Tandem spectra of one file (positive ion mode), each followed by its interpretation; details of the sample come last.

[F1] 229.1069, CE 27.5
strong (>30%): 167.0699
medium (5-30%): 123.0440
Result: Likely formula C11H16O5 ([M+H]+, ion C11H17O5+). Class: Phenols. Estimated probability 1.00.
Ranked candidates for C11H16O5 [M+H]+: 3-(4-hydroxy-3,5-dimethoxyphenyl)propane-1,2-diol, COc1cc(CC(O)CO)cc(OC)c1O (49%); other (51%)
Peak formulas, by exact mass: m/z 123.0440 C7H7O2+; m/z 167.0699 C9H11O3+ (C2H6O2 lost)

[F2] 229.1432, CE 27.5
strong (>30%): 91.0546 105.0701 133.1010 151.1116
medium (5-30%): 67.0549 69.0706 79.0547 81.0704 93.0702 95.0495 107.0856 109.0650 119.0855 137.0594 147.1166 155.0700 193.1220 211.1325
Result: Composition C12H21O4+; not identified further. Estimated probability 1.00.
Peak formulas, by exact mass: m/z 67.0549 C5H7+; m/z 69.0706 C5H9+; m/z 79.0547 C6H7+; m/z 81.0704 C6H9+; m/z 91.0546 C7H7+; m/z 93.0702 C7H9+; m/z 95.0495 C6H7O+; m/z 105.0701 C8H9+; m/z 107.0856 C8H11+; m/z 109.0650 C7H9O+; m/z 119.0855 C9H11+; m/z 133.1010 C10H13+ (C2H8O4 lost); m/z 147.1166 C11H15+ (CH6O4 lost); m/z 151.1116 C10H15O+ (C2H6O3 lost); m/z 155.0700 C8H11O3+ (C4H10O lost); m/z 193.1220 C12H17O2+ (2 H2O lost); m/z 211.1325 C12H19O3+ (H2O lost)

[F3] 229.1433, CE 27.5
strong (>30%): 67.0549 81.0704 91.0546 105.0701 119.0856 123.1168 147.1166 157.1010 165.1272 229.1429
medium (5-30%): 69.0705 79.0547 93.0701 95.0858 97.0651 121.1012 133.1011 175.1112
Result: C12H20O4, seen as [M+H]+: FA 12:2;O2. Compound class: fatty acid.
Peak formulas, by exact mass: m/z 67.0549 C5H7+; m/z 69.0705 C5H9+; m/z 79.0547 C6H7+; m/z 81.0704 C6H9+; m/z 91.0546 C7H7+; m/z 93.0701 C7H9+; m/z 95.0858 C7H11+; m/z 97.0651 C6H9O+; m/z 105.0701 C8H9+; m/z 119.0856 C9H11+; m/z 121.1012 C9H13+; m/z 123.1168 C9H15+; m/z 133.1011 C10H13+ (C2H8O4 lost); m/z 147.1166 C11H15+ (CH6O4 lost); m/z 157.1010 C12H13+ (H8O4 lost); m/z 165.1272 C11H17O+ (CH2O2 + H2O lost); m/z 175.1112 C12H15O+ (3 H2O lost); m/z 229.1429 C12H21O4+ precursor

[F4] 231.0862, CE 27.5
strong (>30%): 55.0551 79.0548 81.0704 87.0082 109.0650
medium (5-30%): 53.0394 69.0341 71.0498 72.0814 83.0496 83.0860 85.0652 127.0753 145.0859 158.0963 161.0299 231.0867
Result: Composition C10H15O6+; not identified further. Estimated probability 0.99.
Peak formulas, by exact mass: m/z 53.0394 C4H5+; m/z 55.0551 C4H7+; m/z 69.0341 C4H5O+; m/z 71.0498 C4H7O+; m/z 79.0548 C6H7+; m/z 81.0704 C6H9+; m/z 83.0496 C5H7O+; m/z 83.0860 C6H11+; m/z 85.0652 C5H9O+; m/z 87.0082 C3H3O3+; m/z 109.0650 C7H9O+; m/z 127.0753 C7H11O2+; m/z 145.0859 C7H13O3+ (C3H2O3 lost); m/z 231.0867 C10H15O6+ precursor

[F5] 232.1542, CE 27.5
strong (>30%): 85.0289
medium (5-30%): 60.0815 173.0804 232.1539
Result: CAR 4:0, C11H22NO4, [M]+ (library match).
Peak formulas, by exact mass: m/z 60.0815 C3H10N+; m/z 85.0289 C4H5O2+; m/z 173.0804 C8H13O4+ (C3H9N lost); m/z 232.1539 C11H22NO4+ precursor

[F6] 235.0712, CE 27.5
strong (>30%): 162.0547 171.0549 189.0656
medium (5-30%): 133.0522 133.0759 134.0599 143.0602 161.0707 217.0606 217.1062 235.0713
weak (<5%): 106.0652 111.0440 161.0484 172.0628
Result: Likely formula C11H10N2O4 ([M+H]+, ion C11H11N2O4+). Estimated probability 0.86.
Peak formulas, by exact mass: m/z 106.0652 C7H8N+; m/z 111.0440 C6H7O2+; m/z 133.0759 C8H9N2+; m/z 134.0599 C8H8NO+; m/z 143.0602 C9H7N2+ (C2H4O4 lost); m/z 161.0707 C9H9N2O+ (C2H2O3 lost); m/z 162.0547 C9H8NO2+ (C2H3NO2 lost); m/z 171.0549 C10H7N2O+ (CH2O2 + H2O lost); m/z 189.0656 C10H9N2O2+ (CH2O2 lost); m/z 217.0606 C11H9N2O3+ (H2O lost); m/z 235.0713 C11H11N2O4+ precursor

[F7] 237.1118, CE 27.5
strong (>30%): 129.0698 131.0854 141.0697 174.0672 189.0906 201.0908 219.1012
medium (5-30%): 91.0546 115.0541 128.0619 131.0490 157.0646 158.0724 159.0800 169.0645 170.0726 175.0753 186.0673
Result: Likely formula C13H16O4 ([M+H]+, ion C13H17O4+). Estimated probability 0.92.
Ranked candidates for C13H16O4 [M+H]+: COc1cc(C2OCC3COCC32)ccc1O (11%); 7,7-bis(hydroxymethyl)-3-methoxy-8H-naphthalen-2-ol, COc1cc2c(cc1O)CC(CO)(CO)C=C2 (3%); other (86%)
Peak formulas, by exact mass: m/z 91.0546 C7H7+; m/z 115.0541 C9H7+; m/z 128.0619 C10H8+•; m/z 129.0698 C10H9+; m/z 131.0490 C9H7O+; m/z 131.0854 C10H11+; m/z 141.0697 C11H9+ (C2H8O4 lost); m/z 157.0646 C11H9O+ (C2H8O3 lost); m/z 158.0724 C11H10O+•; m/z 159.0800 C11H11O+ (C2H6O3 lost); m/z 169.0645 C12H9O+ (CH8O3 lost); m/z 174.0672 C11H10O2+•; m/z 175.0753 C11H11O2+ (C2H6O2 lost); m/z 186.0673 C12H10O2+•; m/z 189.0906 C12H13O2+ (CH4O2 lost); m/z 201.0908 C13H13O2+ (2 H2O lost); m/z 219.1012 C13H15O3+ (H2O lost)

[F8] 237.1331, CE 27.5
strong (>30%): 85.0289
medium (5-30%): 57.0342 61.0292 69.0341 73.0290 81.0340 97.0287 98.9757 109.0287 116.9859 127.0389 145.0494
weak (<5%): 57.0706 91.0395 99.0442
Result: Likely formula C10H20O6 ([M+H]+, ion C10H21O6+). Estimated probability 0.99.
Ranked candidates for C10H20O6 [M+H]+: Butyl-a-glucopyranoside, CCCCOC1OC(CO)C(O)C(O)C1O (24%); 2-butoxy-5-[(1R)-1,2-dihydroxyethyl]oxolane-3,4-diol, CCCCOC1OC(C(O)CO)C(O)C1O (4%); other (72%)
Peak formulas, by exact mass: m/z 57.0342 C3H5O+; m/z 57.0706 C4H9+; m/z 61.0292 C2H5O2+; m/z 69.0341 C4H5O+; m/z 73.0290 C3H5O2+; m/z 81.0340 C5H5O+; m/z 85.0289 C4H5O2+; m/z 91.0395 C3H7O3+; m/z 97.0287 C5H5O2+; m/z 99.0442 C5H7O2+; m/z 109.0287 C6H5O2+; m/z 127.0389 C6H7O3+

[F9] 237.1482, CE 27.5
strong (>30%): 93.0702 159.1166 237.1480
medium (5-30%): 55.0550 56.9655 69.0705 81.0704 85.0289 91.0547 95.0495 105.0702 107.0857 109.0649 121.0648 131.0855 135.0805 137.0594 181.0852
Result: Likely formula C14H20O3 ([M+H]+, ion C14H21O3+). Estimated probability 0.85.
Peak formulas, by exact mass: m/z 55.0550 C4H7+; m/z 69.0705 C5H9+; m/z 81.0704 C6H9+; m/z 85.0289 C4H5O2+; m/z 91.0547 C7H7+; m/z 93.0702 C7H9+; m/z 95.0495 C6H7O+; m/z 105.0702 C8H9+; m/z 107.0857 C8H11+; m/z 109.0649 C7H9O+; m/z 121.0648 C8H9O+; m/z 131.0855 C10H11+; m/z 135.0805 C9H11O+; m/z 137.0594 C8H9O2+; m/z 159.1166 C12H15+ (C2H6O3 lost); m/z 181.0852 C10H13O3+ (C4H8 lost); m/z 237.1480 C14H21O3+ precursor

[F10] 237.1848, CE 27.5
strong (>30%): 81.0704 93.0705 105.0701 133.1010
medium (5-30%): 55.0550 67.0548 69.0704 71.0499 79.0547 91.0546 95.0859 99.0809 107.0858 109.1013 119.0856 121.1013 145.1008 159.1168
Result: Composition C15H25O2+; not identified further. Estimated probability 1.00.
Peak formulas, by exact mass: m/z 55.0550 C4H7+; m/z 67.0548 C5H7+; m/z 69.0704 C5H9+; m/z 71.0499 C4H7O+; m/z 79.0547 C6H7+; m/z 81.0704 C6H9+; m/z 91.0546 C7H7+; m/z 93.0705 C7H9+; m/z 95.0859 C7H11+; m/z 99.0809 C6H11O+; m/z 105.0701 C8H9+; m/z 107.0858 C8H11+; m/z 109.1013 C8H13+; m/z 119.0856 C9H11+; m/z 121.1013 C9H13+; m/z 133.1010 C10H13+; m/z 159.1168 C12H15+ (C3H10O2 lost)

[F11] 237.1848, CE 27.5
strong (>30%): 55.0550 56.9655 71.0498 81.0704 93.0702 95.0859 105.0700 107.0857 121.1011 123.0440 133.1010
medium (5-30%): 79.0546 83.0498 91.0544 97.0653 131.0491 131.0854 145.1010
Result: Composition C15H25O2+; not identified further. Estimated probability 1.00.
Peak formulas, by exact mass: m/z 55.0550 C4H7+; m/z 71.0498 C4H7O+; m/z 79.0546 C6H7+; m/z 81.0704 C6H9+; m/z 83.0498 C5H7O+; m/z 91.0544 C7H7+; m/z 93.0702 C7H9+; m/z 95.0859 C7H11+; m/z 97.0653 C6H9O+; m/z 105.0700 C8H9+; m/z 107.0857 C8H11+; m/z 121.1011 C9H13+; m/z 123.0440 C7H7O2+; m/z 133.1010 C10H13+

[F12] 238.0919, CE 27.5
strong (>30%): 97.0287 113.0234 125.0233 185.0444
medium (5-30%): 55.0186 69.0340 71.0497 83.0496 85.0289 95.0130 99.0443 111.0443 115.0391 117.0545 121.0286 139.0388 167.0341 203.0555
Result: Likely formula C8H12O7 ([M+NH4]+, ion C8H16NO7+). Estimated probability 0.92.
Peak formulas, by exact mass: m/z 55.0186 C3H3O+; m/z 69.0340 C4H5O+; m/z 71.0497 C4H7O+; m/z 83.0496 C5H7O+; m/z 85.0289 C4H5O2+; m/z 95.0130 C5H3O2+; m/z 97.0287 C5H5O2+; m/z 99.0443 C5H7O2+; m/z 111.0443 C6H7O2+; m/z 113.0234 C5H5O3+; m/z 115.0391 C5H7O3+; m/z 117.0545 C5H9O3+; m/z 121.0286 C7H5O2+; m/z 125.0233 C6H5O3+; m/z 139.0388 C7H7O3+ (CH9NO4 lost); m/z 167.0341 C8H7O4+ (H9NO3 lost); m/z 185.0444 C8H9O5+ (2 H2O + NH3 lost); m/z 203.0555 C8H11O6+ (H2O + NH3 lost)

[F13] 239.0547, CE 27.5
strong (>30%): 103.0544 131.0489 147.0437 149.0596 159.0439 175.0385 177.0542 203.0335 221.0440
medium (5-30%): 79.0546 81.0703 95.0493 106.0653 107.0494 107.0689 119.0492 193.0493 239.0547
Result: Composition C11H11O6+; not identified further. Estimated probability 1.00.
Peak formulas, by exact mass: m/z 79.0546 C6H7+; m/z 95.0493 C6H7O+; m/z 103.0544 C8H7+; m/z 107.0494 C7H7O+; m/z 119.0492 C8H7O+; m/z 131.0489 C9H7O+; m/z 147.0437 C9H7O2+ (C2H4O4 lost); m/z 149.0596 C9H9O2+ (C2H2O4 lost); m/z 159.0439 C10H7O2+ (CH4O4 lost); m/z 175.0385 C10H7O3+ (CH2O2 + H2O lost); m/z 177.0542 C10H9O3+ (CH2O3 lost); m/z 193.0493 C10H9O4+ (CH2O2 lost); m/z 203.0335 C11H7O4+ (2 H2O lost); m/z 221.0440 C11H9O5+ (H2O lost); m/z 239.0547 C11H11O6+ precursor

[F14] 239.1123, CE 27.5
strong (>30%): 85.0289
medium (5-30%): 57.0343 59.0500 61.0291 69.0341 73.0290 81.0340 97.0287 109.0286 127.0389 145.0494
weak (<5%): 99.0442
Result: Likely formula C9H18O7 ([M+H]+, ion C9H19O7+). Class: Organooxygen compounds. Estimated probability 0.99.
Peak formulas, by exact mass: m/z 57.0343 C3H5O+; m/z 59.0500 C3H7O+; m/z 61.0291 C2H5O2+; m/z 69.0341 C4H5O+; m/z 73.0290 C3H5O2+; m/z 81.0340 C5H5O+; m/z 85.0289 C4H5O2+; m/z 97.0287 C5H5O2+; m/z 99.0442 C5H7O2+; m/z 109.0286 C6H5O2+; m/z 127.0389 C6H7O3+; m/z 145.0494 C6H9O4+ (C3H10O3 lost)

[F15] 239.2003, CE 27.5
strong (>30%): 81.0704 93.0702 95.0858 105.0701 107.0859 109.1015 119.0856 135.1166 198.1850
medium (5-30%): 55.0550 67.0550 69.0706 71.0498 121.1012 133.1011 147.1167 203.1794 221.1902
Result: Likely formula C15H26O2 ([M+H]+, ion C15H27O2+). Estimated probability 0.73.
Peak formulas, by exact mass: m/z 55.0550 C4H7+; m/z 67.0550 C5H7+; m/z 69.0706 C5H9+; m/z 71.0498 C4H7O+; m/z 81.0704 C6H9+; m/z 93.0702 C7H9+; m/z 95.0858 C7H11+; m/z 105.0701 C8H9+; m/z 107.0859 C8H11+; m/z 109.1015 C8H13+; m/z 119.0856 C9H11+; m/z 121.1012 C9H13+; m/z 135.1166 C10H15+; m/z 203.1794 C15H23+ (2 H2O lost); m/z 221.1902 C15H25O+ (H2O lost)

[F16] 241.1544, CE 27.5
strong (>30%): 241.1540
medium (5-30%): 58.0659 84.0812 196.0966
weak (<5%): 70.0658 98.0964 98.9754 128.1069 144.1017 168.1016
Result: Composition C12H21N2O3+; not identified further. Class: Carboxylic acids and derivatives. Estimated probability 1.00.
Ranked candidates: N,N-dimethyl-prolyl-proline, C[N+]1(C)CCCC1C(=O)N1CCCC1C(=O)O as [M]+ (30%); CN(C)CCC=CC(=O)N1CCCC1C(=O)O as [M+H]+ (in silico) (3%); other (67%)
Peak formulas, by exact mass: m/z 58.0659 C3H8N+; m/z 70.0658 C4H8N+; m/z 84.0812 C5H10N+; m/z 98.0964 C6H12N+; m/z 128.1069 C7H14NO+; m/z 144.1017 C7H14NO2+ (C5H7NO lost); m/z 168.1016 C9H14NO2+ (C3H7NO lost); m/z 196.0966 C10H14NO3+ (C2H7N lost); m/z 241.1540 C12H21N2O3+ precursor

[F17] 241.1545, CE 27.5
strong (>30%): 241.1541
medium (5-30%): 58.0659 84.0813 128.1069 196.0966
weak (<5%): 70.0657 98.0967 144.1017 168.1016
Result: Composition C12H21N2O3+; not identified further. Class: Carboxylic acids and derivatives. Estimated probability 1.00.
Ranked candidates: N,N-dimethyl-prolyl-proline, C[N+]1(C)CCCC1C(=O)N1CCCC1C(=O)O as [M]+ (30%); CN(C)CCC=CC(=O)N1CCCC1C(=O)O as [M+H]+ (in silico) (3%); other (67%)
Peak formulas, by exact mass: m/z 58.0659 C3H8N+; m/z 70.0657 C4H8N+; m/z 84.0813 C5H10N+; m/z 98.0967 C6H12N+; m/z 128.1069 C7H14NO+; m/z 144.1017 C7H14NO2+ (C5H7NO lost); m/z 168.1016 C9H14NO2+ (C3H7NO lost); m/z 196.0966 C10H14NO3+ (C2H7N lost); m/z 241.1541 C12H21N2O3+ precursor

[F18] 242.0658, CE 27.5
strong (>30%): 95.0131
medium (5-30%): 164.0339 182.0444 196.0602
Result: Likely formula C10H11NO6 ([M+H]+, ion C10H12NO6+). Class: Carboxylic acids and derivatives. Estimated probability 1.00.
Ranked candidates for C10H11NO6 [M+H]+: COC(=O)C(CC(=O)O)NC(=O)c1ccco1 (in silico) (16%); other (84%)
Peak formulas, by exact mass: m/z 95.0131 C5H3O2+; m/z 164.0339 C8H6NO3+ (C2H6O3 lost); m/z 182.0444 C8H8NO4+ (C2H4O2 lost); m/z 196.0602 C9H10NO4+ (CH2O2 lost)

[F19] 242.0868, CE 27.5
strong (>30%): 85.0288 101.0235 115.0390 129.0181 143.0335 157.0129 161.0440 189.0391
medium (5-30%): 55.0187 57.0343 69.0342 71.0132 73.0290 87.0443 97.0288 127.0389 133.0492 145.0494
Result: Likely formula C7H12O8 ([M+NH4]+, ion C7H16NO8+). Estimated probability 0.99.
Peak formulas, by exact mass: m/z 55.0187 C3H3O+; m/z 57.0343 C3H5O+; m/z 69.0342 C4H5O+; m/z 71.0132 C3H3O2+; m/z 73.0290 C3H5O2+; m/z 85.0288 C4H5O2+; m/z 87.0443 C4H7O2+; m/z 97.0288 C5H5O2+; m/z 101.0235 C4H5O3+; m/z 115.0390 C5H7O3+; m/z 127.0389 C6H7O3+; m/z 129.0181 C5H5O4+; m/z 133.0492 C5H9O4+; m/z 143.0335 C6H7O4+ (CH9NO4 lost); m/z 145.0494 C6H9O4+ (CH7NO4 lost); m/z 157.0129 C6H5O5+ (CH11NO3 lost); m/z 161.0440 C6H9O5+ (CH7NO3 lost); m/z 189.0391 C7H9O6+ (2 H2O + NH3 lost)

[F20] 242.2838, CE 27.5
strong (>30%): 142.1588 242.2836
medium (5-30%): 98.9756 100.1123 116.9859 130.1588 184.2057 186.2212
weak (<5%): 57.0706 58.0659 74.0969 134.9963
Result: C16H36N, seen as [M]+; assigned to Tetrabutylammonium, CCCC[N+](CCCC)(CCCC)CCCC. Estimated probability 0.94.
Ranked candidates for C16H36N [M]+: Tetrabutylammonium, CCCC[N+](CCCC)(CCCC)CCCC (94%); other (6%)
Peak formulas, by exact mass: m/z 57.0706 C4H9+ (*CCCC); m/z 58.0659 C3H8N+; m/z 74.0969 C4H12N+; m/z 100.1123 C6H14N+; m/z 130.1588 C8H20N+; m/z 142.1588 C9H20N+; m/z 184.2057 C12H26N+ (C4H10 lost); m/z 186.2212 C12H28N+ (C4H8 lost); m/z 242.2836 C16H36N+ precursor

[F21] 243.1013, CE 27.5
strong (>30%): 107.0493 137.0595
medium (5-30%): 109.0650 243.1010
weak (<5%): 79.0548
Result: Composition C15H15O3+; not identified further. Estimated probability 0.99.
Peak formulas, by exact mass: m/z 79.0548 C6H7+; m/z 107.0493 C7H7O+; m/z 109.0650 C7H9O+; m/z 137.0595 C8H9O2+; m/z 243.1010 C15H15O3+ precursor

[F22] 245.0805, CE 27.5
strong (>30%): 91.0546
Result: Likely formula C14H12O4 ([M+H]+, ion C14H13O4+). Class: Benzene and substituted derivatives. Estimated probability 0.99.
Ranked candidates for C14H12O4 [M+H]+: 2-hydroxy-4-phenylmethoxybenzoic acid, O=C(O)c1ccc(OCc2ccccc2)cc1O (10%); other (90%)
Peak formulas, by exact mass: m/z 91.0546 C7H7+

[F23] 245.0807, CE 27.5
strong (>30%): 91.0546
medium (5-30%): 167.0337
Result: Likely formula C14H12O4 ([M+H]+, ion C14H13O4+). Class: Benzene and substituted derivatives. Estimated probability 0.99.
Ranked candidates for C14H12O4 [M+H]+: 2-hydroxy-4-phenylmethoxybenzoic acid, O=C(O)c1ccc(OCc2ccccc2)cc1O (10%); other (90%)
Peak formulas, by exact mass: m/z 91.0546 C7H7+; m/z 167.0337 C8H7O4+ (C6H6 lost)

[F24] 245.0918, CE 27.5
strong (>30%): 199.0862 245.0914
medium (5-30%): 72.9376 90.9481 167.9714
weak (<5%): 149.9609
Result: Likely formula C13H12N2O3 ([M+H]+, ion C13H13N2O3+). Estimated probability 0.91.
Peak formulas, by exact mass: m/z 199.0862 C12H11N2O+ (CH2O2 lost); m/z 245.0914 C13H13N2O3+ precursor

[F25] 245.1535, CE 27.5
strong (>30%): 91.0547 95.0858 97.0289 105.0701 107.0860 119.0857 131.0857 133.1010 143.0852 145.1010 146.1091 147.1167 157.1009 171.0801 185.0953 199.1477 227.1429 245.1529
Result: Composition C16H21O2+; not identified further. Estimated probability 1.00.
Peak formulas, by exact mass: m/z 91.0547 C7H7+; m/z 95.0858 C7H11+; m/z 97.0289 C5H5O2+; m/z 105.0701 C8H9+; m/z 107.0860 C8H11+; m/z 119.0857 C9H11+; m/z 131.0857 C10H11+; m/z 133.1010 C10H13+; m/z 143.0852 C11H11+; m/z 145.1010 C11H13+; m/z 146.1091 C11H14+•; m/z 147.1167 C11H15+ (C5H6O2 lost); m/z 157.1009 C12H13+ (C4H8O2 lost); m/z 171.0801 C12H11O+ (C4H10O lost); m/z 185.0953 C13H13O+ (C3H8O lost); m/z 199.1477 C15H19+ (CH2O2 lost); m/z 227.1429 C16H19O+ (H2O lost); m/z 245.1529 C16H21O2+ precursor

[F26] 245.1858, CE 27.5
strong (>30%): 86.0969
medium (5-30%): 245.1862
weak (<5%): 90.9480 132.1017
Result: Likely formula C12H24N2O3 ([M+H]+, ion C12H25N2O3+). Estimated probability 0.97.
Ranked candidates for C12H24N2O3 [M+H]+: Leucylleucine, CC(C)CC(N)C(=O)NC(CC(C)C)C(=O)O (28%); H-Leu-Ile-OH, CCC(C)C(NC(=O)C(N)CC(C)C)C(=O)O (4%); other (68%)
Peak formulas, by exact mass: m/z 86.0969 C5H12N+; m/z 132.1017 C6H14NO2+; m/z 245.1862 C12H25N2O3+ precursor

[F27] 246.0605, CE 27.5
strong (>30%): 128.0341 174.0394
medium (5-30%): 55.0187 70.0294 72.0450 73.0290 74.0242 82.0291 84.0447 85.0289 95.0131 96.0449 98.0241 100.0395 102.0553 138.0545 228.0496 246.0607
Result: Composition C9H12NO7+; not identified further. Estimated probability 0.96.
Peak formulas, by exact mass: m/z 55.0187 C3H3O+; m/z 70.0294 C3H4NO+; m/z 72.0450 C3H6NO+; m/z 73.0290 C3H5O2+; m/z 74.0242 C2H4NO2+; m/z 82.0291 C4H4NO+; m/z 84.0447 C4H6NO+; m/z 85.0289 C4H5O2+; m/z 95.0131 C5H3O2+; m/z 96.0449 C5H6NO+; m/z 98.0241 C4H4NO2+; m/z 100.0395 C4H6NO2+; m/z 102.0553 C4H8NO2+; m/z 128.0341 C5H6NO3+; m/z 138.0545 C7H8NO2+; m/z 174.0394 C6H8NO5+ (C3H4O2 lost); m/z 228.0496 C9H10NO6+ (H2O lost); m/z 246.0607 C9H12NO7+ precursor

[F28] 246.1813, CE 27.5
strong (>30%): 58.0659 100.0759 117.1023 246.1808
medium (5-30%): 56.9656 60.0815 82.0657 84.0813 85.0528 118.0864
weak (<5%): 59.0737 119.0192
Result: Composition C11H24N3O3+; not identified further. Class: Carboxylic acids and derivatives. Estimated probability 1.00.
Ranked candidates for C11H24N3O3 [M]+: C[N+](C)(C)CC(=O)NCCCCC(N)C(=O)O (22%); C[N+](C)(C)CC(=O)NC(CCCCN)C(=O)O (in silico) (12%); other (66%)
Peak formulas, by exact mass: m/z 58.0659 C3H8N+; m/z 60.0815 C3H10N+; m/z 82.0657 C5H8N+; m/z 84.0813 C5H10N+; m/z 100.0759 C5H10NO+; m/z 117.1023 C5H13N2O+; m/z 118.0864 C5H12NO2+; m/z 246.1808 C11H24N3O3+ precursor

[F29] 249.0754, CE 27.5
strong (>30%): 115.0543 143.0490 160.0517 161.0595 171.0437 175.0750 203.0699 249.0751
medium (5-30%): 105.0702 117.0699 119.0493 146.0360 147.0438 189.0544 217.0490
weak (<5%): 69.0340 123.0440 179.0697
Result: Composition C13H13O5+; not identified further. Estimated probability 1.00.
Peak formulas, by exact mass: m/z 69.0340 C4H5O+; m/z 105.0702 C8H9+; m/z 115.0543 C9H7+; m/z 117.0699 C9H9+; m/z 119.0493 C8H7O+; m/z 123.0440 C7H7O2+; m/z 143.0490 C10H7O+; m/z 147.0438 C9H7O2+; m/z 160.0517 C10H8O2+•; m/z 161.0595 C10H9O2+ (C3H4O3 lost); m/z 171.0437 C11H7O2+ (C2H6O3 lost); m/z 175.0750 C11H11O2+ (C2H2O3 lost); m/z 179.0697 C10H11O3+ (C3H2O2 lost); m/z 189.0544 C11H9O3+ (C2H4O2 lost); m/z 203.0699 C12H11O3+ (CH2O2 lost); m/z 217.0490 C12H9O4+ (CH4O lost); m/z 249.0751 C13H13O5+ precursor

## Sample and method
Source given for the study: Cercis glabra
Acquired on: Q Exactive
Data set: Reference metabolome of Cercis glabra, several tissues, redundant spectra removed
